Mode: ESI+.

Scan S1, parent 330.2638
76.040:100[C2H6NO2+] 81.070:14[C6H9+] 83.086:13[C6H11+] 93.070:9[C7H9+] 95.086:14[C7H11+] 97.101:9[C7H13+] 107.086:8[C8H11+] 109.101:15[C8H13+] 121.101:11[C9H13+] 129.066:13 135.117:12[C10H15+] 154.086:9[C8H12NO2+] 168.102:9[C9H14NO2+] 182.118:9 191.179:15 196.133:11 209.190:8[C14H25O+] 210.150:8 227.220:9 238.217:17[C15H28NO+ (loss of C3H8O3)] 266.212:59[C16H28NO2+ (loss of C2H8O2)] 294.207:7
Assignment: Ion C18H36NO4+, likely [M+H]+ of C18H35NO4; structure open. Estimated probability 0.92. Retention 5.1 min.

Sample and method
Organism listed for the study: Homo sapiens
Acquired on: Q Exactive
Preparation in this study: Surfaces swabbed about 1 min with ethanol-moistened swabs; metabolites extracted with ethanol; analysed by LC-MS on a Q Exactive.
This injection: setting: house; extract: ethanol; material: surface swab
Project: Homechem LCMS data
Keywords: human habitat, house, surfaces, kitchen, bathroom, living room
